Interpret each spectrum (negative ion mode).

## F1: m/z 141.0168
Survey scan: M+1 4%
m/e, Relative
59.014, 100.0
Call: Formula C4H5F3O2 ([M-H]-), rings plus double bonds: 1. No structure assigned. tR 1.6 min. Collision energy 35.
Assigned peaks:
59.014 = C2H3O2- loss of C2HF3

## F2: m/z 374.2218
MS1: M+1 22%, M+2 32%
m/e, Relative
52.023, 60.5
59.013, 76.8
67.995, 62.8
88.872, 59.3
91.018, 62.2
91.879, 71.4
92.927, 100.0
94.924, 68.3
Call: Unknown. tR 1.6 min. Collision energy 35.

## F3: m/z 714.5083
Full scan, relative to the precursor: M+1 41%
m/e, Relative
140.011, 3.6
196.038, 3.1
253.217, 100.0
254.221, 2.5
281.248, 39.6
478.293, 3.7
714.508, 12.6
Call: phosphatidylethanolamine; PE 16:1_18:1; C39H74NO8P; [M-H]-. tR 1.7 min. Collision energy 35.
Assigned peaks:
253.217 = C16H29O2-
281.248 = C18H33O2-
714.508 = precursor

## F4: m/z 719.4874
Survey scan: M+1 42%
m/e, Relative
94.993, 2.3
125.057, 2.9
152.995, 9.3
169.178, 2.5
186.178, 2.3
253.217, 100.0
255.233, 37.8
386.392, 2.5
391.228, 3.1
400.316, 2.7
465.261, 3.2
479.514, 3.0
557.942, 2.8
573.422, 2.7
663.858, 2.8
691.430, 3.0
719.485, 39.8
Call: Fragments are those of a phosphatidylglycerol (or its isomer BMP). Mass fits PG 16:0_16:1, C38H73O10P, as [M-H]-. tR 1.7 min. Collision energy 35.
Assigned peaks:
152.995 = C3H6O5P-
253.217 = C16H29O2-
255.233 = C16H31O2-
719.485 = precursor

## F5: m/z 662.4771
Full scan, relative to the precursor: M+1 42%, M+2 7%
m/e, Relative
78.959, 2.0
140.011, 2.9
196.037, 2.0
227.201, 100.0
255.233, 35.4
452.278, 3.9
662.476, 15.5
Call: Head-group and chain ions give phosphatidylethanolamine: PE 14:0_16:0, C35H70NO8P, [M-H]-. Branching and the place of the chain on the backbone are not determined. tR 1.7 min. Collision energy 35.
Assigned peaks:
227.201 = C14H27O2-
255.233 = C16H31O2-
662.476 = precursor

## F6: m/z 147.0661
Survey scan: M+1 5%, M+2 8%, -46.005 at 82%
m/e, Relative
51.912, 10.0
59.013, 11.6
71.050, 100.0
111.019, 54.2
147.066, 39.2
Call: Ion formula C6H11O4-; adduct and structure open. Confidence 0.98. tR 1.7 min. Collision energy 35.
Assigned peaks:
59.013 = C2H3O2- loss of C4H8O2
71.050 = C4H7O- loss of C2H4O3
147.066 = precursor

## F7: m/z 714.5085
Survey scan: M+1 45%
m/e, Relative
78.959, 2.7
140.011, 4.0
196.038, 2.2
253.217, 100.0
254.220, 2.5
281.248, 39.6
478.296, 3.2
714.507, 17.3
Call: Head-group and chain ions give phosphatidylethanolamine: PE 16:1_18:1, C39H74NO8P, [M-H]-. tR 1.7 min. Collision energy 35.
Assigned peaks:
253.217 = C16H29O2-
281.248 = C18H33O2-
714.507 = precursor

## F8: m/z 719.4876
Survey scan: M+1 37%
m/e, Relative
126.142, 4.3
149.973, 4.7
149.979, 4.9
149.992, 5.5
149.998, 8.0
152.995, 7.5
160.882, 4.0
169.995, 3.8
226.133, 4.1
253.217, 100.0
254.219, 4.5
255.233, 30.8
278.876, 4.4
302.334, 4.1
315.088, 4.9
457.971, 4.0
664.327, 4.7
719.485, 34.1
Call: Fragments are those of a phosphatidylglycerol (or its isomer BMP). Mass fits PG 16:0_16:1, C38H73O10P, as [M-H]-. tR 1.8 min. Collision energy 35.
Assigned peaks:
152.995 = C3H6O5P-
253.217 = C16H29O2-
255.233 = C16H31O2-
719.485 = precursor

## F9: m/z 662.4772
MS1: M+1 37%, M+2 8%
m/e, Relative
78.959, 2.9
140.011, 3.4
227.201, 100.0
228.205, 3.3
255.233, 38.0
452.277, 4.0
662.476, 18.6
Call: Lipid: PE 14:0_16:0 (C35H70NO8P, [M-H]-). tR 1.8 min. Collision energy 35.
Assigned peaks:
227.201 = C14H27O2-
255.233 = C16H31O2-
452.277 = C21H43NO7P-
662.476 = precursor

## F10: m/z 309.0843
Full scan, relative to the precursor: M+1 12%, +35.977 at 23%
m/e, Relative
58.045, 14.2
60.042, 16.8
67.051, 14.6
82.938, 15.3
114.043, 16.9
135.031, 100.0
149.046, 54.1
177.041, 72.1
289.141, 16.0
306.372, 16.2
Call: C12H13N4O6-; most likely C12H14N4O6 as [M-H]-. No structure assigned. Confidence 0.94. tR 1.8 min. Collision energy 35.
Assigned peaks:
135.031 = C5H3N4O-
149.046 = C6H5N4O-
177.041 = C7H5N4O2-
Candidates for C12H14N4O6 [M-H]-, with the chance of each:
CC(=O)OCC1OC(n2cnc3c(=O)[nH]cnc32)C(O)C1O (0.21)
not listed (0.79)

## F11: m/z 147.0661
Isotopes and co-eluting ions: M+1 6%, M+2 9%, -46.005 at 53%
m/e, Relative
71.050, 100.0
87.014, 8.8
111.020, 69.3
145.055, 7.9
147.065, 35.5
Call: Ion formula C6H11O4-; adduct and structure open. Confidence 0.99. tR 1.8 min. Collision energy 35.
Assigned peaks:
71.050 = C4H7O- loss of C2H4O3
147.065 = precursor

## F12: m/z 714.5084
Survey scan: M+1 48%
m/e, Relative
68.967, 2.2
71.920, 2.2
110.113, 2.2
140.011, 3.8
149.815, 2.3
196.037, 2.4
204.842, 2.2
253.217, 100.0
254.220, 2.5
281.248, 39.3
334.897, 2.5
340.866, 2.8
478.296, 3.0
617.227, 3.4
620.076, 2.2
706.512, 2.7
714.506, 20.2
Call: Head-group and chain ions give phosphatidylethanolamine: PE 16:1_18:1, C39H74NO8P, [M-H]-. tR 1.8 min. Collision energy 35.
Assigned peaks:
253.217 = C16H29O2-
281.248 = C18H33O2-
714.506 = precursor

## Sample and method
Sample origin: Vibrio cholerae
Mass spectrometer: Thermo Fusion Orbitrap
This injection: material: bacterial cells; method: hilic neg; strain: N16961 background; sample source: Bacterial origin; factor: mutanat
Study: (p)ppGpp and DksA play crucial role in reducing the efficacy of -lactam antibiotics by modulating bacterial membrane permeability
